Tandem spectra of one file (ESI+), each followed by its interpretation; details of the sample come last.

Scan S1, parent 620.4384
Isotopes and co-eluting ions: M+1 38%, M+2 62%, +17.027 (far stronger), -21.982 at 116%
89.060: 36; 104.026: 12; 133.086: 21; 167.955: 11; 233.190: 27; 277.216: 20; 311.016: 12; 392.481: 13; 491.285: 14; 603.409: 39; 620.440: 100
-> Likely formula C32H58O10 ([M+NH4]+, ion C32H62NO10+). RT = 1.2 min Energy setting: 35.
Peaks:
  620.440 = precursor
  603.409 = C32H59O10+
  491.285 = C24H43O10+
  277.216 = C18H29O2+
  233.190 = C16H25O+
  104.026 = C7H4O+•
  89.060 = C4H9O2+
Candidates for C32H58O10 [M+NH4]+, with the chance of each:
  Igepal CA, CC(C)(C)CC(C)(C)c1ccc(OCCOCCOCCOCCOCCOCCOCCOCCOCCO)cc1 0.35
  CCCCCCCCc1ccc(OCCOCCOCCOCCOCCOCCOCCOCCOCCO)cc1 0.17
  CCCCCCCCc1ccccc1OCCOCCOCCOCCOCCOCCOCCOCCOCCO 0.03
  none of these 0.45

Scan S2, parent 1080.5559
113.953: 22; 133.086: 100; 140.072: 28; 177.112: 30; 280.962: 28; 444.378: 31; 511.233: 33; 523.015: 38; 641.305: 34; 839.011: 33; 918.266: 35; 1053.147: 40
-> Not annotated. RT = 1.4 min Energy setting: 35.

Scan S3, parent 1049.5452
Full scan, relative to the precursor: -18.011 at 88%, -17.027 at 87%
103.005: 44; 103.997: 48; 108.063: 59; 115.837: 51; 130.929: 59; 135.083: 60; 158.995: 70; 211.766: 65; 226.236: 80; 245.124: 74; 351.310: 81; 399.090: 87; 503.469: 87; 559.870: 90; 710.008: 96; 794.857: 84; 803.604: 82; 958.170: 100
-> Unknown. RT = 1.4 min Energy setting: 35.

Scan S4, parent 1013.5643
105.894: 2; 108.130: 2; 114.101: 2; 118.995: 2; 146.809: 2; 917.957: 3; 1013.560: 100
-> Unknown. RT = 1.7 min Energy setting: 35.

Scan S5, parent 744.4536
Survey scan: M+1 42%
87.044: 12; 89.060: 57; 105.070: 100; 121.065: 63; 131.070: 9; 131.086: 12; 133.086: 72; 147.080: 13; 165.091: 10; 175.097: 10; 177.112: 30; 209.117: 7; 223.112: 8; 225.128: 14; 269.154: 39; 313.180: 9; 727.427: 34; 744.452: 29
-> Likely formula C38H62O13 ([M+NH4]+, ion C38H66NO13+). RT = 1.8 min Energy setting: 35.
Peaks:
  744.452 = precursor
  727.427 = C38H63O13+
  313.180 = C20H25O3+
  269.154 = C18H21O2+
  225.128 = C16H17O+
  223.112 = C16H15O+
  209.117 = C12H17O3+
  177.112 = C8H17O4+
  175.097 = C8H15O4+
  165.091 = C10H13O2+
  147.080 = C10H11O+
  131.086 = C10H11+
  131.070 = C6H11O3+
  121.065 = C8H9O+
  105.070 = C8H9+
  89.060 = C4H9O2+
  87.044 = C4H7O2+

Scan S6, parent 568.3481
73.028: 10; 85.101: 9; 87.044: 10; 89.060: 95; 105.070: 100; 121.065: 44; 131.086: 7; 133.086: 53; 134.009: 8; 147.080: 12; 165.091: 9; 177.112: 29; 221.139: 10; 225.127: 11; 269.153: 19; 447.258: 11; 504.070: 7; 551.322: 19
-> Likely formula C30H46O9 ([M+NH4]+, ion C30H50NO9+). RT = 1.8 min Energy setting: 35.
Peaks:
  551.322 = C30H47O9+
  447.258 = C22H39O9+
  269.153 = C18H21O2+
  225.127 = C16H17O+
  221.139 = C10H21O5+
  177.112 = C8H17O4+
  165.091 = C10H13O2+
  147.080 = C10H11O+
  131.086 = C10H11+
  121.065 = C8H9O+
  105.070 = C8H9+
  89.060 = C4H9O2+
  87.044 = C4H7O2+
  85.101 = C6H13+
  73.028 = C3H5O2+
Candidates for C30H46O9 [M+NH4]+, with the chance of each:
  CC(c1ccccc1)c1ccc(OCCOCCOCCOCCOCCOCCOCCOCCO)cc1 (in silico) 0.10
  none of these 0.90

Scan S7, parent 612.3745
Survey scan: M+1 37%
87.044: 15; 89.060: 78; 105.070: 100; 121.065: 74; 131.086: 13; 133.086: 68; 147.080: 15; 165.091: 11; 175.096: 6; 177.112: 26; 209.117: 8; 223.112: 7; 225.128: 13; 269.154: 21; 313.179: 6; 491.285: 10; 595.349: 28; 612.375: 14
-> Likely formula C32H50O10 ([M+NH4]+, ion C32H54NO10+). RT = 1.9 min Energy setting: 35.
Peaks:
  612.375 = precursor
  595.349 = C32H51O10+
  491.285 = C24H43O10+
  313.179 = C20H25O3+
  269.154 = C18H21O2+
  225.128 = C16H17O+
  223.112 = C16H15O+
  209.117 = C12H17O3+
  177.112 = C8H17O4+
  175.096 = C8H15O4+
  165.091 = C10H13O2+
  147.080 = C10H11O+
  131.086 = C10H11+
  121.065 = C8H9O+
  105.070 = C8H9+
  89.060 = C4H9O2+
  87.044 = C4H7O2+
Candidates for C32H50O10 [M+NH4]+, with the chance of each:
  CC(c1ccccc1)c1ccc(OCCOCCOCCOCCOCCOCCOCCOCCOCCO)cc1 (in silico) 0.09
  OCCOCCOCCOCCOCCOCCOCCOCCOCCOc1ccccc1CCc1ccccc1 (in silico) 0.03
  none of these 0.88

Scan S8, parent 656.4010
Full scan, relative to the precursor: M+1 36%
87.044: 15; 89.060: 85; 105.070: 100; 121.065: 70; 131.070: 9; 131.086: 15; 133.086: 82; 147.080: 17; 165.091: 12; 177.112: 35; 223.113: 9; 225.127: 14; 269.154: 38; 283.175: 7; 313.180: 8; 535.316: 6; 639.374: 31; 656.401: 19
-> Likely formula C34H54O11 ([M+NH4]+, ion C34H58NO11+). RT = 1.9 min Energy setting: 35.
Peaks:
  656.401 = precursor
  639.374 = C34H55O11+
  313.180 = C20H25O3+
  283.175 = C12H27O7+
  269.154 = C18H21O2+
  225.127 = C16H17O+
  223.113 = C16H15O+
  177.112 = C8H17O4+
  165.091 = C10H13O2+
  147.080 = C10H11O+
  131.086 = C10H11+
  131.070 = C6H11O3+
  121.065 = C8H9O+
  105.070 = C8H9+
  89.060 = C4H9O2+
  87.044 = C4H7O2+
Candidates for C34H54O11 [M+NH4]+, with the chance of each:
  CC(c1ccccc1)c1ccc(OCCOCCOCCOCCOCCOCCOCCOCCOCCOCCO)cc1 (in silico) 0.08
  CC(c1ccccc1)c1ccccc1OCCOCCOCCOCCOCCOCCOCCOCCOCCOCCO (in silico) 0.03
  none of these 0.89

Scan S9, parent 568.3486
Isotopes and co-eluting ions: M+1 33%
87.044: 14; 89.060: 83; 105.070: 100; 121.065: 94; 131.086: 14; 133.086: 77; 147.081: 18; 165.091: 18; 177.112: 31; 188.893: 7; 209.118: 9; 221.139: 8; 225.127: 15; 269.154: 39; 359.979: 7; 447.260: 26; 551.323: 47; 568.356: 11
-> Likely formula C30H46O9 ([M+NH4]+, ion C30H50NO9+). RT = 1.9 min Energy setting: 35.
Peaks:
  551.323 = C30H47O9+
  447.260 = C22H39O9+
  269.154 = C18H21O2+
  225.127 = C16H17O+
  221.139 = C10H21O5+
  209.118 = C12H17O3+
  177.112 = C8H17O4+
  165.091 = C10H13O2+
  147.081 = C10H11O+
  131.086 = C10H11+
  121.065 = C8H9O+
  105.070 = C8H9+
  89.060 = C4H9O2+
  87.044 = C4H7O2+
Candidates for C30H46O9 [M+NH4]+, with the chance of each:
  CC(c1ccccc1)c1ccc(OCCOCCOCCOCCOCCOCCOCCOCCO)cc1 (in silico) 0.10
  none of these 0.90

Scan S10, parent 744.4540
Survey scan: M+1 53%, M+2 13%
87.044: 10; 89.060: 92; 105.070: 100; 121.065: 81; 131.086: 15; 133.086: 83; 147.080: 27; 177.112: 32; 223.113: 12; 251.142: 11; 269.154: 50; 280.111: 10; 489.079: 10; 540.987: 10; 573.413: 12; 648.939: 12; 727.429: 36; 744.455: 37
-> Likely formula C38H62O13 ([M+NH4]+, ion C38H66NO13+). RT = 1.9 min Energy setting: 35.
Peaks:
  744.455 = precursor
  727.429 = C38H63O13+
  573.413 = C35H57O6+
  280.111 = C21H14N+
  269.154 = C18H21O2+
  251.142 = C18H19O+
  177.112 = C8H17O4+
  147.080 = C10H11O+
  131.086 = C10H11+
  121.065 = C8H9O+
  105.070 = C8H9+
  89.060 = C4H9O2+
  87.044 = C4H7O2+

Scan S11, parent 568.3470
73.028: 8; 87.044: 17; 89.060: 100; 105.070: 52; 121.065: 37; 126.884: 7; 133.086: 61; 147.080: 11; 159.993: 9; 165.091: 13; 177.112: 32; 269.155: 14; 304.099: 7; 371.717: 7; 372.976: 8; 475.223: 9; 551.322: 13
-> Likely formula C30H46O9 ([M+NH4]+, ion C30H50NO9+). RT = 1.9 min Energy setting: 35.
Peaks:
  551.322 = C30H47O9+
  177.112 = C8H17O4+
  165.091 = C10H13O2+
  147.080 = C10H11O+
  121.065 = C8H9O+
  105.070 = C8H9+
  89.060 = C4H9O2+
  87.044 = C4H7O2+
  73.028 = C3H5O2+
Candidates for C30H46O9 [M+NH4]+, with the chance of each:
  CC(c1ccccc1)c1ccc(OCCOCCOCCOCCOCCOCCOCCOCCO)cc1 (in silico) 0.17
  none of these 0.83

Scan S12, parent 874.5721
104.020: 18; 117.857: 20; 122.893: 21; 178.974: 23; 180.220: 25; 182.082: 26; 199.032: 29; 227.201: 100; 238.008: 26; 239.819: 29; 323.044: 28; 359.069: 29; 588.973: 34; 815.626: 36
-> Not annotated. RT = 2.0 min Energy setting: 35.

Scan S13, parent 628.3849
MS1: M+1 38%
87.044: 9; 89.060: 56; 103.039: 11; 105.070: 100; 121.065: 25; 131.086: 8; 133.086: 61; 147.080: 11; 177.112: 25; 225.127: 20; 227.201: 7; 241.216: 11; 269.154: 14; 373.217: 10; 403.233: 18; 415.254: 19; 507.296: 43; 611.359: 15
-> Best ion formula, uncertain: C36H54NO8+. RT = 2.1 min Energy setting: 35.
Peaks:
  611.359 = C36H51O8+
  507.296 = C28H43O8+
  403.233 = C20H35O8+
  269.154 = C18H21O2+
  241.216 = C15H29O2+
  227.201 = C14H27O2+
  225.127 = C16H17O+
  147.080 = C10H11O+
  131.086 = C10H11+
  121.065 = C8H9O+
  105.070 = C8H9+
  103.039 = C4H7O3+
  87.044 = C4H7O2+

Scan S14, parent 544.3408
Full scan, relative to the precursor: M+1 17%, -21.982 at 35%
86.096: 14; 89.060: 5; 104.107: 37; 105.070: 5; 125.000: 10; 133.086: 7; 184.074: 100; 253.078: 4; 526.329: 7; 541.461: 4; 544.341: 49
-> Level 3: LPC 20:4 | C28H50NO7P | [M+H]+. RT = 2.2 min Energy setting: 35.
Peaks:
  544.341 = precursor
  526.329 = C28H49NO6P+
  184.074 = C5H15NO4P+
  125.000 = C2H6O4P+
  105.070 = C8H9+
  104.107 = C5H14NO+
  86.096 = C5H12N+

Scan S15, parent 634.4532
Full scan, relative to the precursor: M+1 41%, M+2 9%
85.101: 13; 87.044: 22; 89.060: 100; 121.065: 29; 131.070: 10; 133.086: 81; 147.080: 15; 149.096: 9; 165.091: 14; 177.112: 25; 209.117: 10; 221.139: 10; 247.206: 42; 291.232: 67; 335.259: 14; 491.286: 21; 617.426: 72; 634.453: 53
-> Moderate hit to Nonoxynol-9, CCCCCCCCCc1ccc(OCCOCCOCCOCCOCCOCCOCCOCCOCCO)cc1; C33H60O10 as [M+NH4]+. The formula is firmer than the structure. RT = 2.2 min Energy setting: 35.
Peaks:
  634.453 = precursor
  617.426 = C33H61O10+
  491.286 = C24H43O10+
  335.259 = C21H35O3+
  291.232 = C19H31O2+
  247.206 = C17H27O+
  221.139 = C10H21O5+
  209.117 = C12H17O3+
  177.112 = C8H17O4+
  165.091 = C10H13O2+
  149.096 = C10H13O+
  147.080 = C10H11O+
  131.070 = C6H11O3+
  121.065 = C8H9O+
  89.060 = C4H9O2+
  87.044 = C4H7O2+
  85.101 = C6H13+

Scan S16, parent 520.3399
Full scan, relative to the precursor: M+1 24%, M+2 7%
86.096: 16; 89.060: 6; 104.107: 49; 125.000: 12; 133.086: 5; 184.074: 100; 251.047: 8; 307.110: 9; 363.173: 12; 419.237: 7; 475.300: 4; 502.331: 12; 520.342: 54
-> Level 3: LPC 18:2 | C26H50NO7P | [M+H]+. RT = 2.3 min Energy setting: 35.
Peaks:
  520.342 = precursor
  502.331 = C26H49NO6P+
  251.047 = C12H12O4P+
  184.074 = C5H15NO4P+
  125.000 = C2H6O4P+
  104.107 = C5H14NO+
  86.096 = C5H12N+

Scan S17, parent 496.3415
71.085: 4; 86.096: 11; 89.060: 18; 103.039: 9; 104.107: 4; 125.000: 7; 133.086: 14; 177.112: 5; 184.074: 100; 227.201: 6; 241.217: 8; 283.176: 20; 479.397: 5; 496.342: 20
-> Composition C24H51NO7P+; not identified further. Likely class: Glycerophospholipids. RT = 2.3 min Energy setting: 35.
Peaks:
  496.342 = precursor
  241.217 = C15H29O2+
  227.201 = C14H27O2+
  184.074 = C5H15NO4P+
  125.000 = C2H6O4P+
  104.107 = C5H14NO+
  103.039 = C4H7O3+
  86.096 = C5H12N+
  71.085 = C5H11+

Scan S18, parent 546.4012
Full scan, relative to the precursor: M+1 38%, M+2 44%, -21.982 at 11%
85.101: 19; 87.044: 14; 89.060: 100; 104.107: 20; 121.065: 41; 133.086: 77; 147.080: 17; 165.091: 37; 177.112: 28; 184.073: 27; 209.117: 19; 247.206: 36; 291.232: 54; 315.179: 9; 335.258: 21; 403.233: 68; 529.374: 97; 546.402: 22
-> Composition C29H56NO8+; not identified further. RT = 2.3 min Energy setting: 35.
Peaks:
  546.402 = precursor
  529.374 = C29H53O8+
  403.233 = C20H35O8+
  315.179 = C16H27O6+
  291.232 = C19H31O2+
  247.206 = C17H27O+
  209.117 = C12H17O3+
  184.073 = C9H12O4+•
  165.091 = C10H13O2+
  147.080 = C10H11O+
  121.065 = C8H9O+
  87.044 = C4H7O2+
  85.101 = C6H13+

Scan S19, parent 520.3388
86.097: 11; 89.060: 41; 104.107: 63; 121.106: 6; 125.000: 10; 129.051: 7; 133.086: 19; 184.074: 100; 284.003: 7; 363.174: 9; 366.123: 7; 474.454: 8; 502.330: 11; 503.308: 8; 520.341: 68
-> Likely formula C26H50NO7P ([M+H]+, ion C26H51NO7P+). Likely class: Glycerophospholipids. RT = 2.3 min Energy setting: 35.
Peaks:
  520.341 = precursor
  502.330 = C26H49NO6P+
  184.074 = C5H15NO4P+
  125.000 = C2H6O4P+
  104.107 = C5H14NO+
  86.097 = C5H12N+

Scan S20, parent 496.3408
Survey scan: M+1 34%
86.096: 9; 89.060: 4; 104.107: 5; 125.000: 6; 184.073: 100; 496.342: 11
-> Fragments are those of a lysophosphatidylcholine. Mass fits LPC 16:0, C24H50NO7P, as [M+H]+. The spectrum gives chain length, not branching or attachment site. RT = 2.3 min Energy setting: 35.
Peaks:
  496.342 = precursor
  184.073 = C5H15NO4P+
  125.000 = C2H6O4P+
  104.107 = C5H14NO+
  86.096 = C5H12N+

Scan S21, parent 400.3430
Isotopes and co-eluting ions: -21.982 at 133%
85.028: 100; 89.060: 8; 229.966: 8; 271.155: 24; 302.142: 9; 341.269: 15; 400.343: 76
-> Composition C23H46NO4+; not identified further. RT = 2.3 min Energy setting: 35.
Peaks:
  400.343 = precursor
  341.269 = C20H37O4+
  85.028 = C4H5O2+

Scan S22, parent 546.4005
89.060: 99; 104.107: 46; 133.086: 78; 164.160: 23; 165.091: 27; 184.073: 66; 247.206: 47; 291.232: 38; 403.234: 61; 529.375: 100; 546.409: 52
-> The ion is best explained as C29H56NO8+. RT = 2.3 min Energy setting: 35.
Peaks:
  529.375 = C29H53O8+
  403.234 = C20H35O8+
  291.232 = C19H31O2+
  247.206 = C17H27O+
  184.073 = C9H12O4+•
  165.091 = C10H13O2+

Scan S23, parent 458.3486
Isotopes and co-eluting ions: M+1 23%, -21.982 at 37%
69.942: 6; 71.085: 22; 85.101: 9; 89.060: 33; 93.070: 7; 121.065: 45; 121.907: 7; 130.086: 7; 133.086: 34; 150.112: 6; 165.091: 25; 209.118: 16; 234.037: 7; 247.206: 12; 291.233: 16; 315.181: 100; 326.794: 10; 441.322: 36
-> Composition C25H48NO6+; not identified further. Likely class: Benzene and substituted derivatives. RT = 2.4 min Energy setting: 35.
Peaks:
  441.322 = C25H45O6+
  315.181 = C16H27O6+
  247.206 = C17H27O+
  209.118 = C12H17O3+
  165.091 = C10H13O2+
  150.112 = C6H16NO3+
  121.065 = C8H9O+
  93.070 = C7H9+
  85.101 = C6H13+
  71.085 = C5H11+

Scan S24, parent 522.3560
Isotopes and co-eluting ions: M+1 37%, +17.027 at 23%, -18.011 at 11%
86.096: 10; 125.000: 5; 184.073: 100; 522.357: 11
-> lysophosphatidylcholine; LPC 18:1; C26H52NO7P; [M+H]+. RT = 2.4 min Energy setting: 35.
Peaks:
  522.357 = precursor
  184.073 = C5H15NO4P+
  125.000 = C2H6O4P+
  86.096 = C5H12N+

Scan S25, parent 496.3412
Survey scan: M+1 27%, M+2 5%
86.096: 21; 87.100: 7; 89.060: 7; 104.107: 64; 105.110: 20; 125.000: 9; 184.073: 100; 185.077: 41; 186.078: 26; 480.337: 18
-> Fragments are those of a lysophosphatidylcholine. Mass fits LPC 16:0, C24H50NO7P, as [M+H]+. RT = 2.4 min Energy setting: 35.
Peaks:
  184.073 = C5H15NO4P+
  125.000 = C2H6O4P+
  104.107 = C5H14NO+
  86.096 = C5H12N+

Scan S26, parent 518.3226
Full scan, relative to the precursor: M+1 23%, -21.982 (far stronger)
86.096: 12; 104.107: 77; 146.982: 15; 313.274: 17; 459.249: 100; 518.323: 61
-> Lipid LPC 16:0 (C24H50NO7P, [M+Na]+), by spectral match. RT = 2.4 min Energy setting: 35.
Peaks:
  518.323 = precursor
  459.249 = C21H41NaO7P+
  313.274 = C19H37O3+
  146.982 = C2H5NaO4P+
  104.107 = C5H14NO+
  86.096 = C5H12N+

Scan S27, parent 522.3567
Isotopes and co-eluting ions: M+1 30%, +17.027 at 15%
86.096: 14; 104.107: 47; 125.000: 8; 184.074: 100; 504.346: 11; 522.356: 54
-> LPC 18:1, C26H52NO7P, [M+H]+; lysophosphatidylcholine by its class-specific fragments. RT = 2.4 min Energy setting: 35.
Peaks:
  522.356 = precursor
  504.346 = C26H51NO6P+
  184.074 = C5H15NO4P+
  125.000 = C2H6O4P+
  104.107 = C5H14NO+
  86.096 = C5H12N+

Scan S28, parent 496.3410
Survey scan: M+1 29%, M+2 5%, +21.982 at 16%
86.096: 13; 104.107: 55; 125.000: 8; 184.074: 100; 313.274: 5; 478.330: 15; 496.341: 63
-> Lipid: LPC 16:0 (C24H50NO7P, [M+H]+). RT = 2.5 min Energy setting: 35.
Peaks:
  496.341 = precursor
  478.330 = C24H49NO6P+
  313.274 = C19H37O3+
  184.074 = C5H15NO4P+
  125.000 = C2H6O4P+
  104.107 = C5H14NO+
  86.096 = C5H12N+

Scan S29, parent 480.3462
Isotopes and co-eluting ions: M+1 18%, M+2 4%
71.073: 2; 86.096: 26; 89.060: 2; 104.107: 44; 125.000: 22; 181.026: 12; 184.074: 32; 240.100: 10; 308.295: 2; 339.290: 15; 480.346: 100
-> Likely formula C24H50NO6P ([M+H]+, ion C24H51NO6P+). RT = 2.5 min Energy setting: 35.
Peaks:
  480.346 = precursor
  339.290 = C21H39O3+
  308.295 = C20H38NO+
  240.100 = C8H19NO5P+
  184.074 = C5H15NO4P+
  181.026 = C5H10O5P+
  125.000 = C2H6O4P+
  104.107 = C5H14NO+
  86.096 = C5H12N+

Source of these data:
Organism or sample type: Homo sapiens
MS platform: Obitrap ID-X Tribrid
Study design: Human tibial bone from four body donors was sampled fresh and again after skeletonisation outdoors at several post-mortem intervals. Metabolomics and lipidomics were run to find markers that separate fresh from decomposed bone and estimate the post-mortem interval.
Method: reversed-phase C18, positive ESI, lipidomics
Clinical group: deceased body donor
Material: tibial bone
Decomposition stage: Fresh
Time: 2-10 days (fresh, pre-placement)
Study: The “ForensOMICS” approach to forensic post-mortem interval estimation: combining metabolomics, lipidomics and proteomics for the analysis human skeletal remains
